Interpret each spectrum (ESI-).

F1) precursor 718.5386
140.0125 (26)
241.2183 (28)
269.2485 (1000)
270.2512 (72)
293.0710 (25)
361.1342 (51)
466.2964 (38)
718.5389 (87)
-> phosphatidylethanolamine; PE 17:0_17:0; C39H78NO8P; [M-H]-. Branching and the place of the chain on the backbone are not determined. Retention 15.1 min. CE 30.

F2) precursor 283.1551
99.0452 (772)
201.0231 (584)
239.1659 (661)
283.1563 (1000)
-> The ion is C15H23O5-. Retention 15.1 min. CE 30.

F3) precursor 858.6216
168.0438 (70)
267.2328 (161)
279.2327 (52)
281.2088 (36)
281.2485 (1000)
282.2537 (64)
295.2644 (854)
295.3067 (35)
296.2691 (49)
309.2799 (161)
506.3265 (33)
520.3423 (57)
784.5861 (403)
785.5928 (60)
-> Fragments: 784.5861 C44H83NO8P-, 295.2644 C19H35O2-, 281.2485 C18H33O2-. Lipid: PC 18:1_19:1 (C45H86NO8P, [M+CH3COO]-). Chain lengths come from the fragments; sn-positions and double-bond positions are open. Retention 15.1 min. CE 30.

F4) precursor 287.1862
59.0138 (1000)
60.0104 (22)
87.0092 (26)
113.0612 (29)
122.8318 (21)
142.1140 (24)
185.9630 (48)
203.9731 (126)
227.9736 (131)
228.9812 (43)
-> The ion is C15H27O5-. This ion alone may not settle the call. Retention 15.1 min. CE 30.

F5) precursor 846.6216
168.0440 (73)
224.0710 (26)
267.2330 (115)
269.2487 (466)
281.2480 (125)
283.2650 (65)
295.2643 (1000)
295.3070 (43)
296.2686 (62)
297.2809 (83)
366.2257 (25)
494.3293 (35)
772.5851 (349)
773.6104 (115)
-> Fragments: 772.5851 C43H83NO8P-, 297.2809 C19H37O2-, 295.2643 C19H35O2-, 281.2480 C18H33O2-, 269.2487 C17H33O2-, 267.2330 C17H31O2-. Lipid: PC 17:0_19:1 (C44H86NO8P, [M+CH3COO]-). Chain lengths come from the fragments; sn-positions and double-bond positions are open. Retention 15.1 min. CE 30.

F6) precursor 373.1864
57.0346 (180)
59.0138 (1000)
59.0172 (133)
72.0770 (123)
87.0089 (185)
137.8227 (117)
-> Fragment formulas: 87.0089 C3H3O3-, 59.0138 C2H3O2-, 57.0346 C3H5O-. The ion is C18H29O8-. Retention 15.1 min. CE 30.

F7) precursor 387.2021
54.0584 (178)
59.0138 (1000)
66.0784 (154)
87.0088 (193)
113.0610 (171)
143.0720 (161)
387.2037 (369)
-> The ion is C19H31O8-. Retention 15.1 min. CE 30.

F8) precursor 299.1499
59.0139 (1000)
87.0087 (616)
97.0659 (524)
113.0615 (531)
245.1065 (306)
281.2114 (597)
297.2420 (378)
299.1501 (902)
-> The ion is C15H23O6-. Retention 15.1 min. CE 30.

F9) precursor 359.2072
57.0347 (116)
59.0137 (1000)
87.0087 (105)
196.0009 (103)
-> Main product ions: 87.0087 C3H3O3-, 59.0137 C2H3O2-, 57.0347 C3H5O-. The ion is C18H31O7-. Retention 15.1 min. CE 30.

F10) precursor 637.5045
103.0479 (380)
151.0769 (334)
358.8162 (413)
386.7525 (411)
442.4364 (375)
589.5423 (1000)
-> No annotation. Retention 15.1 min. CE 30.

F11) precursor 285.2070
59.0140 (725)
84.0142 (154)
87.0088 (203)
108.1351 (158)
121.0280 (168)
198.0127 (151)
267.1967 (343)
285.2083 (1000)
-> Fragment formulas: 267.1967 C16H27O3-, 59.0140 C2H3O2-. The ion is C16H29O4-. Retention 15.1 min. CE 30.

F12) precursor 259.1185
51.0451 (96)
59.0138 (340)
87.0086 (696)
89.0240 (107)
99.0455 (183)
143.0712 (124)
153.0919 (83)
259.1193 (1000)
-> Main product ions: 99.0455 C5H7O2-, 87.0086 C3H3O3-, 59.0138 C2H3O2-. The ion is C12H19O6-. May be an in-source fragment. Retention 15.1 min. CE 30.

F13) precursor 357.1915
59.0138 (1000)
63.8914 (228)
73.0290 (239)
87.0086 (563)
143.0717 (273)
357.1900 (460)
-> The ion is C18H29O7-. Retention 15.1 min. CE 30.

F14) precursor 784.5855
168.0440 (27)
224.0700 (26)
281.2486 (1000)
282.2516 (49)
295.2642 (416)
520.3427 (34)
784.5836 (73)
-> Likely formula C44H84NO8P ([M-H]-, ion C44H83NO8P-). Likely class: Glycerophospholipids. Retention 15.1 min. CE 30.

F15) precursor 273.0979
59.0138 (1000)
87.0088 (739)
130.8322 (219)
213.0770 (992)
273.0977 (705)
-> The ion is C12H17O7-. Retention 15.1 min. CE 30.

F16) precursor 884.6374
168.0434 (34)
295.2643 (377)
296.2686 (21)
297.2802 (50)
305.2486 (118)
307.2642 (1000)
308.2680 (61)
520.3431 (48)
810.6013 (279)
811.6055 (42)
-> Fragment formulas: 810.6013 C46H85NO8P-, 307.2642 C20H35O2-, 295.2643 C19H35O2-. Lipid: PC 19:1_20:2 (C47H88NO8P, [M+CH3COO]-). Double-bond positions are not determined. Retention 15.1 min. CE 30.

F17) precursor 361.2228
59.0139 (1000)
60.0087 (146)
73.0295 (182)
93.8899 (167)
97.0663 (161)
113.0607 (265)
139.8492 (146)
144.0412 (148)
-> Main product ions: 113.0607 C6H9O2-, 97.0663 C6H9O-, 73.0295 C3H5O2-, 59.0139 C2H3O2-. The ion is C18H33O7-. Retention 15.1 min. CE 30.

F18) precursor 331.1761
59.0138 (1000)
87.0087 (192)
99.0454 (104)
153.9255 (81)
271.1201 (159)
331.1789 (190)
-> Main product ions: 87.0087 C3H3O3-, 59.0138 C2H3O2-. The ion is C16H27O7-. Retention 15.1 min. CE 30.

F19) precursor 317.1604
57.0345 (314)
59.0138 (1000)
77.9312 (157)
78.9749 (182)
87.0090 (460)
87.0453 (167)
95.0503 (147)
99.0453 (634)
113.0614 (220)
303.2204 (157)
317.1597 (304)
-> Main product ions: 99.0453 C5H7O2-, 87.0090 C3H3O3-, 59.0138 C2H3O2-, 57.0345 C3H5O-. The ion is C15H25O7-. Retention 15.1 min. CE 30.

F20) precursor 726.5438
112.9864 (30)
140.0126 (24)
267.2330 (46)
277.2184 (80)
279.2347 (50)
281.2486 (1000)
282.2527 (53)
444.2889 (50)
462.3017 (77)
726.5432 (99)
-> [M-H]- of PE O-36:3, C41H78NO7P. Retention 15.1 min. CE 30.

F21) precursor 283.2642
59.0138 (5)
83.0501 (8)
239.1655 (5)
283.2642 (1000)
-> The ion is C18H35O2-. May be an in-source fragment. Retention 15.1 min. CE 30.

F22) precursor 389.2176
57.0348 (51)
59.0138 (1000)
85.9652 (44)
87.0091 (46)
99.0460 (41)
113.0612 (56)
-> The ion is C19H33O8-. Retention 15.1 min. CE 30.

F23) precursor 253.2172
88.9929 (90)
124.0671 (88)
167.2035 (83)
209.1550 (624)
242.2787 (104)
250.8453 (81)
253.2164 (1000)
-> The ion is C16H29O2-. May be an in-source fragment. Retention 15.1 min. CE 30.

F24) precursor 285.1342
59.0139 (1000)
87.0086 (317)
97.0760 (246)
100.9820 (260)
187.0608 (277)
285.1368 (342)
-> The ion is C14H21O6-. Retention 15.1 min. CE 30.

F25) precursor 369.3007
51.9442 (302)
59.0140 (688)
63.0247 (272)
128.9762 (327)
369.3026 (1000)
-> The ion is C22H41O4-. Retention 15.1 min. CE 30.

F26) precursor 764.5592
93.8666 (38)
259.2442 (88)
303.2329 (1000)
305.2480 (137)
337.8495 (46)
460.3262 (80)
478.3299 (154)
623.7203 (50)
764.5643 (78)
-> Likely formula C44H80NO7P ([M-H]-, ion C44H79NO7P-). Likely class: Glycerophospholipids. Retention 15.1 min. CE 30.

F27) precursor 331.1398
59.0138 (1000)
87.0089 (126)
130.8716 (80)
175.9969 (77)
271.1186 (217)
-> Peaks explained: 271.1186 C13H19O6-, 87.0089 C3H3O3-, 59.0138 C2H3O2-. The ion is C15H23O8-. Retention 15.2 min. CE 30.

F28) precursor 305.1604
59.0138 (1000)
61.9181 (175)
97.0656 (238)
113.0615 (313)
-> The ion is C14H25O7-. Retention 15.1 min. CE 30.

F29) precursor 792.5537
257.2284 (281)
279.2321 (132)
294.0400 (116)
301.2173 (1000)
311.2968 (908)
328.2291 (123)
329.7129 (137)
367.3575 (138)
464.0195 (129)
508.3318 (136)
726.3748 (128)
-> The ion is C45H79NO8P-. Likely class: Glycerophospholipids. Retention 15.1 min. CE 30.

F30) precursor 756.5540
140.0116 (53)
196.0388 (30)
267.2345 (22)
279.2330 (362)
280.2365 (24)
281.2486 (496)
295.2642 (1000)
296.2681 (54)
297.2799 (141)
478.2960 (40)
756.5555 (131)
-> PE 18:1_19:1, C42H80NO8P, [M-H]-; phosphatidylethanolamine by its class-specific fragments. Chain lengths come from the fragments; sn-positions and double-bond positions are open. Retention 15.1 min. CE 30.

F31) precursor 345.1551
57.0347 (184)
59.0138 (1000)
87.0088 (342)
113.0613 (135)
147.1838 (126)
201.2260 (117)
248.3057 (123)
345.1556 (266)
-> Assigned ions: 113.0613 C6H9O2-, 87.0088 C3H3O3-, 59.0138 C2H3O2-, 57.0347 C3H5O-. The ion is C16H25O8-. Retention 15.1 min. CE 30.

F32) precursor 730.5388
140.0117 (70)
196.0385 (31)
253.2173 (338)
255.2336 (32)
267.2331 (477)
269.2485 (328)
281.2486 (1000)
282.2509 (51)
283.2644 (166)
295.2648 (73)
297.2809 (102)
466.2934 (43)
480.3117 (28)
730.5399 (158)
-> Fragments: 295.2648 C19H35O2-, 283.2644 C18H35O2-, 281.2486 C18H33O2-, 269.2485 C17H33O2-, 267.2331 C17H31O2-, 253.2173 C16H29O2-. Fragments are those of a phosphatidylethanolamine. Mass fits PE 35:1, C40H78NO8P, as [M-H]-. Sum composition; the individual chains are not resolved. Retention 15.1 min. CE 30.

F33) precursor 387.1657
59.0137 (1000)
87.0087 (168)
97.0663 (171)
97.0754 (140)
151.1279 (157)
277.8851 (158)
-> Fragment formulas: 97.0663 C6H9O-, 87.0087 C3H3O3-, 59.0137 C2H3O2-. The ion is C18H27O9-. Retention 15.1 min. CE 30.

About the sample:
Species: Caenorhabditis elegans
Acquired on: Thermo Orbitrap ID-X Tribrid
Material: whole worms (day 1 adults)
Time: day 1 adult
Medium: NGM plates with OP50, 51 mM NaCl
Genotype: wild type
Method: negative mode lipidomics, C18
Run details: sample source: C.Elegans tissue
Project: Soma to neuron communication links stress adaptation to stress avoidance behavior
